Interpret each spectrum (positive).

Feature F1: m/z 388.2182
large (30-100%): 239.1492 [C10H23O6+] 89.0599 [C4H9O2+] 133.0861 [C6H13O3+]
medium (5-30%): 353.1240 335.1128 388.2133 353.0864 289.1073 177.1125 [C8H17O4+] 307.0813
Which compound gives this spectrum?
C15H34NO10+; most likely C15H30O10 as [M+NH4]+. No structure assigned. (p = 0.95). Observed at 149 s.

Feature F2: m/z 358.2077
large (30-100%): 195.1230 [C8H19O5+]
medium (5-30%): 89.0599 [C4H9O2+] 133.0861 [C6H13O3+] 323.1141 341.1253 305.1028 277.1078 75.0444 [C3H7O2+] 358.2103 [C14H32NO9+ precursor]
small (0-5%): 259.0967
Which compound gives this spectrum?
C14H32NO9+; most likely C14H28O9 as [M+NH4]+. No structure assigned. (p = 0.97). Observed at 156 s.

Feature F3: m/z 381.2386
large (30-100%): 319.2021 [C18H27N2O3+ (loss of C2H6O2)] 381.2404 [C20H33N2O5+ precursor] 363.2283 [C20H31N2O4+ (loss of H2O)]
medium (5-30%): 105.0685 363.1555
small (0-5%): 363.1176 327.2071 [C20H27N2O2+ (loss of 3 H2O)] 364.1456 345.2180 119.0841
Identity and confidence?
Best ion formula, uncertain: C20H33N2O5+. (p = 0.76). Observed at 177 s.

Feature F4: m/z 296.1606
large (30-100%): 296.1600 [C14H22N3O4+ precursor]
medium (5-30%): 162.1029 [C9H12N3+] 250.1445 279.1333 [C14H19N2O4+ (loss of NH3)]
small (0-5%): 278.1031 149.0963 [C10H13O+] 165.0914 [C10H13O2+] 250.1080 [C13H16NO4+ (loss of CH6N2)] 278.1418 238.1077 [C12H16NO4+ (loss of C2H6N2)]
What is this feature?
Best ion formula, uncertain: C14H22N3O4+. Another ion of the same compound would help confirm this. (p = 0.79). Observed at 187 s.

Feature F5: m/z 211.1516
large (30-100%): 211.1518 [C13H23S+ precursor]
medium (5-30%): 95.0856 [C7H11+] 135.0553 101.0421 [C5H9S+] 121.1013 [C9H13+ (loss of C4H10S)] 81.0701 [C6H9+] 129.0734 [C7H13S+ (loss of C6H10)] 179.0906 141.0735 [C8H13S+ (loss of C5H10)] 107.0856 [C8H11+]
Identity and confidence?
Composition C13H23S+; not identified further. (p = 0.99). Observed at 190 s.

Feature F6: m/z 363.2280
large (30-100%): 363.2283 [C20H31N2O4+ precursor] 319.2022 [C18H27N2O3+ (loss of C2H4O)]
medium (5-30%): 105.0700 [C8H9+] 119.0857 [C9H11+] 118.0500 [C4H8NO3+] 95.0857 [C7H11+] 109.1013 [C8H13+] 229.1591 [C16H21O+]
small (0-5%): 245.1538 [C16H21O2+] 169.1013 [C13H13+]
Identity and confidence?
Composition C20H31N2O4+; not identified further. (p = 0.92). Observed at 226 s.

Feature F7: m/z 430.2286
large (30-100%): 87.0443 [C4H7O2+] 117.0548 [C5H9O3+] 103.0391 [C4H7O3+] 395.1335
medium (5-30%): 349.1284 377.1227 89.0599 [C4H9O2+] 331.1176 377.1610 367.1391
What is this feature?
C17H36NO11+; most likely C17H32O11 as [M+NH4]+. No structure assigned. Class: Carboxylic acids and derivatives. (p = 0.96). Observed at 263 s.
Chance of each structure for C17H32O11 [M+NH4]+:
- COC(=O)COCCOCCOCCOCCOCCOCCOCC(=O)O 0.44
- other 0.56

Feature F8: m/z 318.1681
large (30-100%): 89.0599 [C4H9O2+] 107.0260 [C4H8ClO+] 301.1422 [C12H26ClO6+ (loss of NH3)] 133.0861 [C6H13O3+] 151.0522 [C6H12ClO2+] 283.1180 195.0786 265.1075
medium (5-30%): 318.1714 [C12H29ClNO6+ precursor] 237.1124
Annotation?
Composition C12H29ClNO6+; not identified further. (p = 0.92). Observed at 266 s.

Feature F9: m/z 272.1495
large (30-100%): 165.0913 [C10H13O2+] 90.0551 [C3H8NO2+] 137.0963 [C9H13O+] 254.1390 [C13H20NO4+ (loss of H2O)] 226.1441 [C12H20NO3+ (loss of CH2O2)]
medium (5-30%): 237.1124 [C13H17O4+ (loss of H2O + NH3)] 255.1230 [C13H19O5+ (loss of NH3)] 272.1458 139.0755 [C8H11O2+] 191.1069 [C12H15O2+ (loss of CH7NO3)]
Best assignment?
Composition C13H22NO5+; not identified further. Class: Carboxylic acids and derivatives. (p = 1.00). Observed at 274 s.

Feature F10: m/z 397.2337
large (30-100%): 199.1484 [C15H19+] 397.2356 [C20H33N2O6+ precursor] 220.0971 [C12H14NO3+] 379.2236 [C20H31N2O5+ (loss of H2O)] 109.1014 [C8H13+] 316.1913 [C19H26NO3+ (loss of CH7NO3)] 186.0915 [C12H12NO+] 204.1022 [C12H14NO2+] 121.0650 [C8H9O+] 227.1434
What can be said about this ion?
Best ion formula, uncertain: C20H33N2O6+. (p = 0.64). Observed at 274 s.

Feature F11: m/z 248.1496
large (30-100%): 199.0968 [C10H15O4+ (loss of CH7NO)] 141.0548 97.0650 [C6H9O+] 83.0858 [C6H11+] 109.0650 [C7H9O+]
medium (5-30%): 153.0912 [C9H13O2+ (loss of C2H9NO3)] 125.0963 [C8H13O+] 181.0861 [C10H13O3+ (loss of CH9NO2)] 171.1018 [C9H15O3+ (loss of C2H7NO2)] 155.0705 [C8H11O3+ (loss of C3H11NO2)]
Best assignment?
C11H22NO5+; most likely C11H18O5 as [M+NH4]+. No structure assigned. (p = 0.99). Observed at 282 s.

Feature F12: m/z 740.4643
large (30-100%): 89.0599 [C4H9O2+] 133.0861 [C6H13O3+]
medium (5-30%): 202.1804 [C11H24NO2+] 87.0442 [C4H7O2+] 177.1124 [C8H17O4+] 131.0706 [C6H11O3+]
small (0-5%): 142.1593 175.0968 221.1384 117.0912
What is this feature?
Composition C32H70NO17+; not identified further. Class: Organooxygen compounds. (p = 0.91). Observed at 290 s.

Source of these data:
Source given for the study: Ocean Environmental Samples
Instrument: Q Exactive
Method: Q Exactive LC-MS
Study: 220420 PlumesBlooms EnvMetabOrbi
Tags: Ocean
